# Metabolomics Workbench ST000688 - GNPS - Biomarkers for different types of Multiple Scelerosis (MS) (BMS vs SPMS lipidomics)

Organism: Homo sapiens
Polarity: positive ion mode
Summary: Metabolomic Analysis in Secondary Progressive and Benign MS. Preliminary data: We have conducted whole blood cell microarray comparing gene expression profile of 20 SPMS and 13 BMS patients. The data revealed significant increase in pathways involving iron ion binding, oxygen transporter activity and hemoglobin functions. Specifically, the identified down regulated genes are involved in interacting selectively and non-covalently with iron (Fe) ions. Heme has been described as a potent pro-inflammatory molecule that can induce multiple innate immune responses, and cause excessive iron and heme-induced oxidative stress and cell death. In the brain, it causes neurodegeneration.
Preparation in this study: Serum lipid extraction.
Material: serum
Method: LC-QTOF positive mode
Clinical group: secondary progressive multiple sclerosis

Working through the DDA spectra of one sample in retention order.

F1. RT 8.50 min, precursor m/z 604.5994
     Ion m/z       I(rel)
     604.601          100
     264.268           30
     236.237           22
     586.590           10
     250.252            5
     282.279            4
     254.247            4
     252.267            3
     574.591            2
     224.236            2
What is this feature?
The ion is C40H78NO2+. Estimated probability 0.99.
Peak assignments: 224.236: C15H30N+; 236.237: C16H30N+; 250.252: C17H32N+; 252.267: C17H34N+; 254.247: C16H32NO+; 264.268: C18H34N+; 282.279: C18H36NO+; 574.591: C39H76NO+ (loss of CH2O); 586.590: C40H76NO+ (loss of H2O); 604.601: C40H78NO2+ precursor

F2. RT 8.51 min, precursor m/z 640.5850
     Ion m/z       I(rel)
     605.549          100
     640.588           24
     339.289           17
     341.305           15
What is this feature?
Likely formula C39H74O5 ([M+NH4]+, ion C39H78NO5+). Likely class: Glycerolipids. Estimated probability 1.00.
Peak assignments: 339.289: C21H39O3+; 341.305: C21H41O3+; 605.549: C39H73O4+ (loss of H2O + NH3); 640.588: C39H78NO5+ precursor

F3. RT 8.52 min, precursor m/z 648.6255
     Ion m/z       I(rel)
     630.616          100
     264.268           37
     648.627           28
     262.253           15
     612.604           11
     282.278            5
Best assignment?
Lipid: Cer 42:2;O2 (C42H81NO3, [M+H]+).
Peak assignments: 262.253: C18H32N+; 264.268: C18H34N+; 282.278: C18H36NO+; 612.604: C42H78NO+ (loss of 2 H2O); 630.616: C42H80NO2+ (loss of H2O); 648.627: C42H82NO3+ precursor

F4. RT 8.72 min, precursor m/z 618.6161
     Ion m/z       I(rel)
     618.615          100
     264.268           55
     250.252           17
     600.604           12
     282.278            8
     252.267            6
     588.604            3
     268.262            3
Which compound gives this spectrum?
The ion is C41H80NO2+. Likely class: Sphingolipids. Estimated probability 1.00.
Peak assignments: 250.252: C17H32N+; 252.267: C17H34N+; 264.268: C18H34N+; 268.262: C17H34NO+; 282.278: C18H36NO+; 588.604: C40H78NO+ (loss of CH2O); 600.604: C41H78NO+ (loss of H2O); 618.615: C41H80NO2+ precursor

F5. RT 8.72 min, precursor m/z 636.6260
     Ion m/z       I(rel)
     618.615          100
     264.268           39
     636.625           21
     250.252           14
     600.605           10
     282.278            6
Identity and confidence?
Fragments are those of a ceramide. Mass fits Cer 41:1;O2, C41H81NO3, as [M+H]+. Only the total of carbons and double bonds is known.
Peak assignments: 250.252: C17H32N+; 264.268: C18H34N+; 282.278: C18H36NO+; 600.605: C41H78NO+ (loss of 2 H2O); 618.615: C41H80NO2+ (loss of H2O); 636.625: C41H82NO3+ precursor

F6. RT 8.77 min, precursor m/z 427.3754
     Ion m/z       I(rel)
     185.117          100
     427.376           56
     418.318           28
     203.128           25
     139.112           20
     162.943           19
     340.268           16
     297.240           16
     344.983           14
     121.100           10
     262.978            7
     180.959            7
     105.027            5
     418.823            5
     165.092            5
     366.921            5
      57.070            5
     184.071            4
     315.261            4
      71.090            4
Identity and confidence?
Likely formula C26H50O4 ([M+H]+, ion C26H51O4+). Likely class: Fatty Acyls. Estimated probability 0.91.
Chance of each structure for C26H50O4 [M+H]+: Dioctyl sebacate, CCCCCCCCOC(=O)CCCCCCCCC(=O)OCCCCCCCC: 27%; bis (2ethylhexyl) sebacate, CCCCC(CC)COC(=O)CCCCCCCCC(=O)OCC(CC)CCCC: 15%; bis(2-ethylhexyl) 2-ethyloctanedioate, CCCCC(CC)COC(=O)CCCCCC(CC)C(=O)OCC(CC)CCCC: 7%; none of these: 51%
Peak assignments: 57.070: C4H9+; 139.112: C9H15O+; 185.117: C10H17O3+; 203.128: C10H19O4+; 297.240: C18H33O3+; 427.376: C26H51O4+ precursor

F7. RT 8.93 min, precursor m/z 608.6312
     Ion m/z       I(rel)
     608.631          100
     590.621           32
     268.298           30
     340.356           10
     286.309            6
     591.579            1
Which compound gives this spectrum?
Likely formula C40H81NO2 ([M+H]+, ion C40H82NO2+). Likely class: Fatty Acyls. Estimated probability 1.00.
Chance of each structure for C40H81NO2 [M+H]+: N-[(2S,3R)-3-hydroxyoctadecan-2-yl]docosanamide, CCCCCCCCCCCCCCCCCCCCCC(=O)NC(C)C(O)CCCCCCCCCCCCCCC: 30%; CCCCCCCCCCCCCCCCCCCCCC(=O)NC(CO)CCCCCCCCCCCCCCCC (in silico): 5%; none of these: 65%
Peak assignments: 268.298: C18H38N+; 286.309: C18H40NO+; 340.356: C22H46NO+; 590.621: C40H80NO+ (loss of H2O); 608.631: C40H82NO2+ precursor

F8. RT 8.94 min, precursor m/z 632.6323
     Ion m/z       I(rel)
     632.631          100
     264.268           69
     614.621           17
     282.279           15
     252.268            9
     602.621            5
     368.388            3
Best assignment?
The ion is C42H82NO2+. Estimated probability 1.00.
Peak assignments: 252.268: C17H34N+; 264.268: C18H34N+; 282.279: C18H36NO+; 368.388: C24H50NO+; 602.621: C41H80NO+ (loss of CH2O); 614.621: C42H80NO+ (loss of H2O); 632.631: C42H82NO2+ precursor

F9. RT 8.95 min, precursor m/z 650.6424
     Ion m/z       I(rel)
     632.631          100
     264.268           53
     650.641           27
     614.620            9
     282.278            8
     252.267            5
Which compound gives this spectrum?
Cer 18:1;O2/24:0, C42H83NO3, [M+H]+; ceramide by its class-specific fragments. Double-bond positions are not determined.
Peak assignments: 252.267: C17H34N+; 264.268: C18H34N+; 282.278: C18H36NO+; 614.620: C42H80NO+ (loss of 2 H2O); 632.631: C42H82NO2+ (loss of H2O); 650.641: C42H84NO3+ precursor

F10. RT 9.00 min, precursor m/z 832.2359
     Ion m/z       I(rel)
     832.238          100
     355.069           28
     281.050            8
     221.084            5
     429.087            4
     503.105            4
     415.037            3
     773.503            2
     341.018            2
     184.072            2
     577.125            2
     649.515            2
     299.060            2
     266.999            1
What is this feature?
Unknown.

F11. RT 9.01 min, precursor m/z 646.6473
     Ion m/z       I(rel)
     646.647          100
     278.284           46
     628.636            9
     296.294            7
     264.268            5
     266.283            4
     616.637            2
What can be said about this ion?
The ion is C43H84NO2+. Estimated probability 0.99.
Peak assignments: 264.268: C18H34N+; 266.283: C18H36N+; 278.284: C19H36N+; 296.294: C19H38NO+; 616.637: C42H82NO+ (loss of CH2O); 628.636: C43H82NO+ (loss of H2O); 646.647: C43H84NO2+ precursor

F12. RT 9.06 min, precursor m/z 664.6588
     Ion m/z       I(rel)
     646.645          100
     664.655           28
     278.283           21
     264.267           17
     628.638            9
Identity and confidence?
Likely formula C43H85NO3 ([M+H]+, ion C43H86NO3+). Estimated probability 0.99.
Peak assignments: 264.267: C18H34N+; 278.283: C19H36N+; 628.638: C43H82NO+ (loss of 2 H2O); 646.645: C43H84NO2+ (loss of H2O); 664.655: C43H86NO3+ precursor

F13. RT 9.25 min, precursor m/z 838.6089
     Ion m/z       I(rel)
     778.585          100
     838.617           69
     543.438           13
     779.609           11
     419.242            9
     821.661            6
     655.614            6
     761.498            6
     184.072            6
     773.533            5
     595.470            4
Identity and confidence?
No confident match or formula.

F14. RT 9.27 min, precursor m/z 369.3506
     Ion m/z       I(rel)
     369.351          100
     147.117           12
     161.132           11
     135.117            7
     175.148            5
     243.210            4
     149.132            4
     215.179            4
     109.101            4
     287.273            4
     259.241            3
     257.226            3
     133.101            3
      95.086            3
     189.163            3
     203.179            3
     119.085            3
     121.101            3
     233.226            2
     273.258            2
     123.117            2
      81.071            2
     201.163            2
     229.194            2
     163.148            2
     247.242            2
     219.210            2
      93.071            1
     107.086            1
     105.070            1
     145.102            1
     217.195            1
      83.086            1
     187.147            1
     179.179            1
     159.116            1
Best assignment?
The ion is C27H45+. Likely class: Steroids and steroid derivatives. Estimated probability 1.00.
Peak assignments: 83.086: C6H11+; 93.071: C7H9+; 95.086: C7H11+; 105.070: C8H9+; 107.086: C8H11+; 109.101: C8H13+; 119.085: C9H11+; 121.101: C9H13+; 123.117: C9H15+; 133.101: C10H13+; 135.117: C10H15+; 147.117: C11H15+; 149.132: C11H17+; 159.116: C12H15+; 161.132: C12H17+; 163.148: C12H19+; 175.148: C13H19+; 179.179: C13H23+; 187.147: C14H19+; 189.163: C14H21+; 201.163: C15H21+; 203.179: C15H23+; 215.179: C16H23+; 217.195: C16H25+; 219.210: C16H27+; 229.194: C17H25+; 233.226: C17H29+; 243.210: C18H27+; 247.242: C18H31+; 257.226: C19H29+; 259.241: C19H31+; 273.258: C20H33+ (loss of C7H12); 287.273: C21H35+ (loss of C6H10); 369.351: C27H45+ precursor

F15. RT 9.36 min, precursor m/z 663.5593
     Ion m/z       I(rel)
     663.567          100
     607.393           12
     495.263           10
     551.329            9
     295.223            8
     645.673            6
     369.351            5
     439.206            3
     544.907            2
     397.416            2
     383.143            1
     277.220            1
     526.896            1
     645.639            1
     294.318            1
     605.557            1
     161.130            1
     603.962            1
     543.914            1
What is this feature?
Unassigned.

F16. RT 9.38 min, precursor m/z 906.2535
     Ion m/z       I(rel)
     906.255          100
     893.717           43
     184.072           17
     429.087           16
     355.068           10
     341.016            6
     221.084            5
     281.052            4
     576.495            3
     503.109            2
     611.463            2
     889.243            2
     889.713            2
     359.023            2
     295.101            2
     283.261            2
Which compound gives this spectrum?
No confident match or formula.

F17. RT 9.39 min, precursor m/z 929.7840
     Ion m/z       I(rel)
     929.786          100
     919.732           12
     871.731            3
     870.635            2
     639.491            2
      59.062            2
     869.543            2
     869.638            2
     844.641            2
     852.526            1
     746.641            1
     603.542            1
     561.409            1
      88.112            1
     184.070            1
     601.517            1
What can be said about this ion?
Not annotated.

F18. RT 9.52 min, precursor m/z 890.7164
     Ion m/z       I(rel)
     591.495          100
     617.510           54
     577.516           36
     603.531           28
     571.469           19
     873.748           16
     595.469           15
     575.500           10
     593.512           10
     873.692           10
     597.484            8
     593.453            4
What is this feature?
Best ion formula, uncertain: C57H96NO6+.
Peak assignments: 571.469: C37H63O4+; 575.500: C37H67O4+; 577.516: C37H69O4+; 591.495: C37H67O5+; 593.453: C39H61O4+; 593.512: C37H69O5+; 595.469: C39H63O4+; 597.484: C39H65O4+; 603.531: C39H71O4+; 617.510: C39H69O5+; 873.692: C57H93O6+ (loss of NH3)
